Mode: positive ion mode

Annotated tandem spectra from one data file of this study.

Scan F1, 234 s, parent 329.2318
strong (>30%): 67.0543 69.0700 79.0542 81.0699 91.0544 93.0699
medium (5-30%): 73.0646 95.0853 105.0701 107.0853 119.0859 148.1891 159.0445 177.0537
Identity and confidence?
Ion formula C18H33O5+; adduct and structure open.
Peaks: 119.0859: C9H11+ | 107.0853: C8H11+ | 105.0701: C8H9+ | 95.0853: C7H11+ | 93.0699: C7H9+ | 91.0544: C7H7+ | 81.0699: C6H9+ | 79.0542: C6H7+ | 73.0646: C4H9O+ | 69.0700: C5H9+ | 67.0543: C5H7+

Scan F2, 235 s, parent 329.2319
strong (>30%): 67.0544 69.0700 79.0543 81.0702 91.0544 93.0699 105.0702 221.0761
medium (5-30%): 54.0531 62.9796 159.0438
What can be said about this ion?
Ion formula C18H33O5+; adduct and structure open.
Peaks: 105.0702: C8H9+ | 93.0699: C7H9+ | 91.0544: C7H7+ | 81.0702: C6H9+ | 79.0543: C6H7+ | 69.0700: C5H9+ | 67.0544: C5H7+

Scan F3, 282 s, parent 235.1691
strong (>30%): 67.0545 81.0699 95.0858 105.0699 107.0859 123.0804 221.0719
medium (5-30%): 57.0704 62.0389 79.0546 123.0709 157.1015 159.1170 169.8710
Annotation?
Ion formula C15H23O2+; adduct and structure open.
Peaks: 159.1170: C12H15+ (C3H8O2 lost) | 157.1015: C12H13+ (C3H10O2 lost) | 123.0804: C8H11O+ | 107.0859: C8H11+ | 105.0699: C8H9+ | 95.0858: C7H11+ | 81.0699: C6H9+ | 79.0546: C6H7+ | 67.0545: C5H7+ | 57.0704: C4H9+
Structure candidates for C15H22O2 [M+H]+, most likely first: Polygodial, CC1(C)CCCC2(C)C(C=O)C(C=O)=CCC12 (0.11) | none of these (0.89)

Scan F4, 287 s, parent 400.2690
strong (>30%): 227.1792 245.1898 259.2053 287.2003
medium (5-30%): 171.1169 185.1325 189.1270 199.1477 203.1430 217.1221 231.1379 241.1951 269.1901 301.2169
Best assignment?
Likely formula C21H34O6 ([M+NH4]+, ion C21H38NO6+).
Peaks: 301.2169: C20H29O2+ (CH9NO4 lost) | 287.2003: C19H27O2+ | 269.1901: C19H25O+ | 259.2053: C18H27O+ | 241.1951: C18H25+ | 217.1221: C14H17O2+ | 203.1430: C14H19O+ | 199.1477: C15H19+ | 189.1270: C13H17O+ | 185.1325: C14H17+ | 171.1169: C13H15+

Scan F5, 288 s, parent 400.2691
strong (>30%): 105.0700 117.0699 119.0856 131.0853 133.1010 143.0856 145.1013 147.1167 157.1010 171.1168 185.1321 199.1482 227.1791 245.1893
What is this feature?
Likely formula C21H34O6 ([M+NH4]+, ion C21H38NO6+).
Peaks: 199.1482: C15H19+ | 185.1321: C14H17+ | 171.1168: C13H15+ | 157.1010: C12H13+ | 147.1167: C11H15+ | 145.1013: C11H13+ | 143.0856: C11H11+ | 133.1010: C10H13+ | 131.0853: C10H11+ | 119.0856: C9H11+ | 117.0699: C9H9+ | 105.0700: C8H9+

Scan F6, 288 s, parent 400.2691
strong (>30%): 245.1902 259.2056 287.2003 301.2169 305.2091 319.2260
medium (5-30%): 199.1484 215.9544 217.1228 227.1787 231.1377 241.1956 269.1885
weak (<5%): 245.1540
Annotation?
Likely formula C21H34O6 ([M+NH4]+, ion C21H38NO6+).
Peaks: 319.2260: C20H31O3+ (CH7NO3 lost) | 301.2169: C20H29O2+ (CH9NO4 lost) | 287.2003: C19H27O2+ | 259.2056: C18H27O+ | 241.1956: C18H25+ | 217.1228: C14H17O2+ | 199.1484: C15H19+

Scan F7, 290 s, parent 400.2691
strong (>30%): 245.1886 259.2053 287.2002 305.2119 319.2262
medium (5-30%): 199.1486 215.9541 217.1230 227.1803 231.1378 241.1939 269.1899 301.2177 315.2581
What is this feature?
Likely formula C21H34O6 ([M+NH4]+, ion C21H38NO6+).
Peaks: 319.2262: C20H31O3+ (CH7NO3 lost) | 305.2119: C19H29O3+ (C2H9NO3 lost) | 287.2002: C19H27O2+ | 269.1899: C19H25O+ | 259.2053: C18H27O+ | 217.1230: C14H17O2+ | 199.1486: C15H19+

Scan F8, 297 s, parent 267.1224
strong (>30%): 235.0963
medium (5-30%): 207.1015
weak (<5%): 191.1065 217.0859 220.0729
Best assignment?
Likely formula C14H18O5 ([M+H]+, ion C14H19O5+).
Peaks: 235.0963: C13H15O4+ (CH4O lost) | 207.1015: C12H15O3+ (C2H4O2 lost)

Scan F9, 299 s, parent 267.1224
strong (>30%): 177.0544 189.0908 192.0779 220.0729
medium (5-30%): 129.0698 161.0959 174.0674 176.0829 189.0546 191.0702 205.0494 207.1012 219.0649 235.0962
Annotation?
Likely formula C14H18O5 ([M+H]+, ion C14H19O5+).
Peaks: 235.0962: C13H15O4+ (CH4O lost) | 220.0729: C12H12O4+• | 219.0649: C12H11O4+ (C2H8O lost) | 207.1012: C12H15O3+ (C2H4O2 lost) | 205.0494: C11H9O4+ (C3H10O lost) | 192.0779: C11H12O3+• | 191.0702: C11H11O3+ (C3H8O2 lost) | 189.0908: C12H13O2+ (C2H6O3 lost) | 189.0546: C11H9O3+ (C3H10O2 lost) | 177.0544: C10H9O3+ (C4H10O2 lost) | 176.0829: C11H12O2+• | 174.0674: C11H10O2+• | 161.0959: C11H13O+ | 129.0698: C10H9+

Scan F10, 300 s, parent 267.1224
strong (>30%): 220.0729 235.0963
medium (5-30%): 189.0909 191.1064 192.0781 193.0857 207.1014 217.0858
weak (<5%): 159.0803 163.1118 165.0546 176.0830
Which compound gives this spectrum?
Likely formula C14H18O5 ([M+H]+, ion C14H19O5+).
Peaks: 235.0963: C13H15O4+ (CH4O lost) | 220.0729: C12H12O4+• | 217.0858: C13H13O3+ (CH6O2 lost) | 207.1014: C12H15O3+ (C2H4O2 lost) | 193.0857: C11H13O3+ (C3H6O2 lost) | 191.1064: C12H15O2+ (C2H4O3 lost) | 189.0909: C12H13O2+ (C2H6O3 lost) | 165.0546: C9H9O3+

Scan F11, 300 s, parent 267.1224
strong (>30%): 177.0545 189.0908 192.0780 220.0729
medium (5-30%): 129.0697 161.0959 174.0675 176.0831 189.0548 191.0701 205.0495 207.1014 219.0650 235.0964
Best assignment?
Likely formula C14H18O5 ([M+H]+, ion C14H19O5+).
Peaks: 235.0964: C13H15O4+ (CH4O lost) | 220.0729: C12H12O4+• | 219.0650: C12H11O4+ (C2H8O lost) | 207.1014: C12H15O3+ (C2H4O2 lost) | 205.0495: C11H9O4+ (C3H10O lost) | 192.0780: C11H12O3+• | 191.0701: C11H11O3+ (C3H8O2 lost) | 189.0908: C12H13O2+ (C2H6O3 lost) | 189.0548: C11H9O3+ (C3H10O2 lost) | 177.0545: C10H9O3+ (C4H10O2 lost) | 176.0831: C11H12O2+• | 174.0675: C11H10O2+• | 161.0959: C11H13O+ | 129.0697: C10H9+

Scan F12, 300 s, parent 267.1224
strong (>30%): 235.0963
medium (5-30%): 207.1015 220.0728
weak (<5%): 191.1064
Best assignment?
Likely formula C14H18O5 ([M+H]+, ion C14H19O5+).
Peaks: 235.0963: C13H15O4+ (CH4O lost) | 207.1015: C12H15O3+ (C2H4O2 lost) | 191.1064: C12H15O2+ (C2H4O3 lost)

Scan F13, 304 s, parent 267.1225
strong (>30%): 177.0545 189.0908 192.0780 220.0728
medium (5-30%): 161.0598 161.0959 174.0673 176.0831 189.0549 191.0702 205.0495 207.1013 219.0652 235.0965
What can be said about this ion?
Likely formula C14H18O5 ([M+H]+, ion C14H19O5+).
Peaks: 235.0965: C13H15O4+ (CH4O lost) | 220.0728: C12H12O4+• | 219.0652: C12H11O4+ (C2H8O lost) | 207.1013: C12H15O3+ (C2H4O2 lost) | 205.0495: C11H9O4+ (C3H10O lost) | 192.0780: C11H12O3+• | 191.0702: C11H11O3+ (C3H8O2 lost) | 189.0908: C12H13O2+ (C2H6O3 lost) | 189.0549: C11H9O3+ (C3H10O2 lost) | 177.0545: C10H9O3+ (C4H10O2 lost) | 176.0831: C11H12O2+• | 174.0673: C11H10O2+• | 161.0959: C11H13O+ | 161.0598: C10H9O2+

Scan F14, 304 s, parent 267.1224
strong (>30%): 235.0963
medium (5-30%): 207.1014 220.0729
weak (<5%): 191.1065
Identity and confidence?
Likely formula C14H18O5 ([M+H]+, ion C14H19O5+).
Peaks: 235.0963: C13H15O4+ (CH4O lost) | 207.1014: C12H15O3+ (C2H4O2 lost) | 191.1065: C12H15O2+ (C2H4O3 lost)

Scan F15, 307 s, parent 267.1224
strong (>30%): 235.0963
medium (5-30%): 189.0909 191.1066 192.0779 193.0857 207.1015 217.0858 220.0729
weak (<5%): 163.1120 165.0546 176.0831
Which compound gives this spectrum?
Likely formula C14H18O5 ([M+H]+, ion C14H19O5+).
Peaks: 235.0963: C13H15O4+ (CH4O lost) | 220.0729: C12H12O4+• | 217.0858: C13H13O3+ (CH6O2 lost) | 207.1015: C12H15O3+ (C2H4O2 lost) | 193.0857: C11H13O3+ (C3H6O2 lost) | 191.1066: C12H15O2+ (C2H4O3 lost) | 189.0909: C12H13O2+ (C2H6O3 lost)

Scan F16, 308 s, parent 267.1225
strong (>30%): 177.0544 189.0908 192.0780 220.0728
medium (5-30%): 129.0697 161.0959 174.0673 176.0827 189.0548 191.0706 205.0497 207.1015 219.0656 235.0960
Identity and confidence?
Likely formula C14H18O5 ([M+H]+, ion C14H19O5+).
Peaks: 235.0960: C13H15O4+ (CH4O lost) | 220.0728: C12H12O4+• | 219.0656: C12H11O4+ (C2H8O lost) | 207.1015: C12H15O3+ (C2H4O2 lost) | 205.0497: C11H9O4+ (C3H10O lost) | 192.0780: C11H12O3+• | 191.0706: C11H11O3+ (C3H8O2 lost) | 189.0908: C12H13O2+ (C2H6O3 lost) | 189.0548: C11H9O3+ (C3H10O2 lost) | 177.0544: C10H9O3+ (C4H10O2 lost) | 176.0827: C11H12O2+• | 174.0673: C11H10O2+• | 161.0959: C11H13O+ | 129.0697: C10H9+

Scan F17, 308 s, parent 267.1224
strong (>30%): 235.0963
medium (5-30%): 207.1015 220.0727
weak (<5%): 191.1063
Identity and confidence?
Likely formula C14H18O5 ([M+H]+, ion C14H19O5+).
Peaks: 235.0963: C13H15O4+ (CH4O lost) | 207.1015: C12H15O3+ (C2H4O2 lost) | 191.1063: C12H15O2+ (C2H4O3 lost)

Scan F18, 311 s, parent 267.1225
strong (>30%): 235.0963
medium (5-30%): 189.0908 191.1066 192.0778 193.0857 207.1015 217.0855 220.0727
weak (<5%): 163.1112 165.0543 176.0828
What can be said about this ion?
Likely formula C14H18O5 ([M+H]+, ion C14H19O5+).
Peaks: 235.0963: C13H15O4+ (CH4O lost) | 220.0727: C12H12O4+• | 217.0855: C13H13O3+ (CH6O2 lost) | 207.1015: C12H15O3+ (C2H4O2 lost) | 193.0857: C11H13O3+ (C3H6O2 lost) | 191.1066: C12H15O2+ (C2H4O3 lost) | 189.0908: C12H13O2+ (C2H6O3 lost)

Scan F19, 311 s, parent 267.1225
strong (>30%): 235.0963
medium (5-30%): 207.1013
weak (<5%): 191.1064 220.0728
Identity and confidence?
Likely formula C14H18O5 ([M+H]+, ion C14H19O5+).
Peaks: 235.0963: C13H15O4+ (CH4O lost) | 207.1013: C12H15O3+ (C2H4O2 lost)

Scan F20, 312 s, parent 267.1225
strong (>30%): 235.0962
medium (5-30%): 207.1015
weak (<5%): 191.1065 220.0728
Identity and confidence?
Likely formula C14H18O5 ([M+H]+, ion C14H19O5+).
Peaks: 235.0962: C13H15O4+ (CH4O lost) | 207.1015: C12H15O3+ (C2H4O2 lost) | 191.1065: C12H15O2+ (C2H4O3 lost)

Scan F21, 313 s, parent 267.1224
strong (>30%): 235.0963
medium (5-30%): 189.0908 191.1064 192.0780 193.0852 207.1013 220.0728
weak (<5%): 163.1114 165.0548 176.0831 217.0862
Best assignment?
Likely formula C14H18O5 ([M+H]+, ion C14H19O5+).
Peaks: 235.0963: C13H15O4+ (CH4O lost) | 220.0728: C12H12O4+• | 217.0862: C13H13O3+ (CH6O2 lost) | 207.1013: C12H15O3+ (C2H4O2 lost) | 193.0852: C11H13O3+ (C3H6O2 lost) | 191.1064: C12H15O2+ (C2H4O3 lost) | 189.0908: C12H13O2+ (C2H6O3 lost)

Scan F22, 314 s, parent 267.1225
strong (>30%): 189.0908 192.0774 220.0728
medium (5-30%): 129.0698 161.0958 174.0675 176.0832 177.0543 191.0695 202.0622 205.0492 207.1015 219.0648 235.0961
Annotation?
Likely formula C14H18O5 ([M+H]+, ion C14H19O5+).
Peaks: 235.0961: C13H15O4+ (CH4O lost) | 220.0728: C12H12O4+• | 219.0648: C12H11O4+ (C2H8O lost) | 207.1015: C12H15O3+ (C2H4O2 lost) | 205.0492: C11H9O4+ (C3H10O lost) | 202.0622: C12H10O3+• | 192.0774: C11H12O3+• | 191.0695: C11H11O3+ (C3H8O2 lost) | 189.0908: C12H13O2+ (C2H6O3 lost) | 177.0543: C10H9O3+ (C4H10O2 lost) | 176.0832: C11H12O2+• | 174.0675: C11H10O2+• | 161.0958: C11H13O+ | 129.0698: C10H9+

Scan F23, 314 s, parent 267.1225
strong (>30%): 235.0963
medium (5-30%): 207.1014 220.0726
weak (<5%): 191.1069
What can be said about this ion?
Likely formula C14H18O5 ([M+H]+, ion C14H19O5+).
Peaks: 235.0963: C13H15O4+ (CH4O lost) | 207.1014: C12H15O3+ (C2H4O2 lost)

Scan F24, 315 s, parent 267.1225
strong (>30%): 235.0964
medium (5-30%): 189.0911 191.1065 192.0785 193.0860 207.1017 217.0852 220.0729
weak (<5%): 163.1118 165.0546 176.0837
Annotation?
Likely formula C14H18O5 ([M+H]+, ion C14H19O5+).
Peaks: 235.0964: C13H15O4+ (CH4O lost) | 220.0729: C12H12O4+• | 217.0852: C13H13O3+ (CH6O2 lost) | 207.1017: C12H15O3+ (C2H4O2 lost) | 193.0860: C11H13O3+ (C3H6O2 lost) | 191.1065: C12H15O2+ (C2H4O3 lost) | 189.0911: C12H13O2+ (C2H6O3 lost) | 165.0546: C9H9O3+

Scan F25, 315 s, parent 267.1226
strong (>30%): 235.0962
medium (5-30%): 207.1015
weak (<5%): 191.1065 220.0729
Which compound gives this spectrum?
Likely formula C14H18O5 ([M+H]+, ion C14H19O5+).
Peaks: 235.0962: C13H15O4+ (CH4O lost) | 207.1015: C12H15O3+ (C2H4O2 lost)

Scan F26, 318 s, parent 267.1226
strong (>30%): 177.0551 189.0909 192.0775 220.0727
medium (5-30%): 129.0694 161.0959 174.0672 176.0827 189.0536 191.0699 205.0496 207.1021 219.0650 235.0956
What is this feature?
Likely formula C14H18O5 ([M+H]+, ion C14H19O5+).
Peaks: 235.0956: C13H15O4+ (CH4O lost) | 220.0727: C12H12O4+• | 219.0650: C12H11O4+ (C2H8O lost) | 207.1021: C12H15O3+ (C2H4O2 lost) | 205.0496: C11H9O4+ (C3H10O lost) | 192.0775: C11H12O3+• | 191.0699: C11H11O3+ (C3H8O2 lost) | 189.0909: C12H13O2+ (C2H6O3 lost) | 177.0551: C10H9O3+ (C4H10O2 lost) | 176.0827: C11H12O2+• | 174.0672: C11H10O2+• | 161.0959: C11H13O+ | 129.0694: C10H9+

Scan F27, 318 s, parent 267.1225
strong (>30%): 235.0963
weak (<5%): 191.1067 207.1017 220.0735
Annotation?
Likely formula C14H18O5 ([M+H]+, ion C14H19O5+).
Peaks: 235.0963: C13H15O4+ (CH4O lost) | 207.1017: C12H15O3+ (C2H4O2 lost) | 191.1067: C12H15O2+ (C2H4O3 lost)

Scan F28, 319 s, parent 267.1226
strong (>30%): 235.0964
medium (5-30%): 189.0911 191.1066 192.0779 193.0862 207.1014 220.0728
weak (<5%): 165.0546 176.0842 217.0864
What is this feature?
Likely formula C14H18O5 ([M+H]+, ion C14H19O5+).
Peaks: 235.0964: C13H15O4+ (CH4O lost) | 220.0728: C12H12O4+• | 217.0864: C13H13O3+ (CH6O2 lost) | 207.1014: C12H15O3+ (C2H4O2 lost) | 193.0862: C11H13O3+ (C3H6O2 lost) | 191.1066: C12H15O2+ (C2H4O3 lost) | 189.0911: C12H13O2+ (C2H6O3 lost) | 165.0546: C9H9O3+

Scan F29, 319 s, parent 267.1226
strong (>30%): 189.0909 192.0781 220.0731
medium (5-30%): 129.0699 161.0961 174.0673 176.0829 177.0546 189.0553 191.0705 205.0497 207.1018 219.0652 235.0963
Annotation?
Likely formula C14H18O5 ([M+H]+, ion C14H19O5+).
Peaks: 235.0963: C13H15O4+ (CH4O lost) | 220.0731: C12H12O4+• | 219.0652: C12H11O4+ (C2H8O lost) | 207.1018: C12H15O3+ (C2H4O2 lost) | 205.0497: C11H9O4+ (C3H10O lost) | 192.0781: C11H12O3+• | 191.0705: C11H11O3+ (C3H8O2 lost) | 189.0909: C12H13O2+ (C2H6O3 lost) | 189.0553: C11H9O3+ (C3H10O2 lost) | 177.0546: C10H9O3+ (C4H10O2 lost) | 176.0829: C11H12O2+• | 174.0673: C11H10O2+• | 161.0961: C11H13O+ | 129.0699: C10H9+

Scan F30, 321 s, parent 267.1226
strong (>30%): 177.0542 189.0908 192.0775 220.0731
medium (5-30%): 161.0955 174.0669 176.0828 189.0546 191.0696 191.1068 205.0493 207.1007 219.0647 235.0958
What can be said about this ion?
Likely formula C14H18O5 ([M+H]+, ion C14H19O5+).
Peaks: 235.0958: C13H15O4+ (CH4O lost) | 220.0731: C12H12O4+• | 219.0647: C12H11O4+ (C2H8O lost) | 207.1007: C12H15O3+ (C2H4O2 lost) | 205.0493: C11H9O4+ (C3H10O lost) | 192.0775: C11H12O3+• | 191.1068: C12H15O2+ (C2H4O3 lost) | 191.0696: C11H11O3+ (C3H8O2 lost) | 189.0908: C12H13O2+ (C2H6O3 lost) | 189.0546: C11H9O3+ (C3H10O2 lost) | 177.0542: C10H9O3+ (C4H10O2 lost) | 176.0828: C11H12O2+• | 174.0669: C11H10O2+• | 161.0955: C11H13O+

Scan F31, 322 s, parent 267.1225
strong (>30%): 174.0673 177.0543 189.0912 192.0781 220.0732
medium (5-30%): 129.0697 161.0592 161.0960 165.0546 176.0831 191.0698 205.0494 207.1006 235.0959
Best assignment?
Likely formula C14H18O5 ([M+H]+, ion C14H19O5+).
Peaks: 235.0959: C13H15O4+ (CH4O lost) | 220.0732: C12H12O4+• | 207.1006: C12H15O3+ (C2H4O2 lost) | 205.0494: C11H9O4+ (C3H10O lost) | 192.0781: C11H12O3+• | 191.0698: C11H11O3+ (C3H8O2 lost) | 189.0912: C12H13O2+ (C2H6O3 lost) | 177.0543: C10H9O3+ (C4H10O2 lost) | 176.0831: C11H12O2+• | 174.0673: C11H10O2+• | 165.0546: C9H9O3+ | 161.0960: C11H13O+ | 161.0592: C10H9O2+ | 129.0697: C10H9+

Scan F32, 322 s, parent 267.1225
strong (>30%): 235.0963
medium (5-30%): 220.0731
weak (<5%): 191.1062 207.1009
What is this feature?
Likely formula C14H18O5 ([M+H]+, ion C14H19O5+).
Peaks: 235.0963: C13H15O4+ (CH4O lost) | 207.1009: C12H15O3+ (C2H4O2 lost)

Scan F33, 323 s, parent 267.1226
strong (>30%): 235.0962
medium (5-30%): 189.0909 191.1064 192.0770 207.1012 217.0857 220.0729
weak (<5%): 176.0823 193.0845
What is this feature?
Likely formula C14H18O5 ([M+H]+, ion C14H19O5+).
Peaks: 235.0962: C13H15O4+ (CH4O lost) | 220.0729: C12H12O4+• | 217.0857: C13H13O3+ (CH6O2 lost) | 207.1012: C12H15O3+ (C2H4O2 lost) | 191.1064: C12H15O2+ (C2H4O3 lost) | 189.0909: C12H13O2+ (C2H6O3 lost)
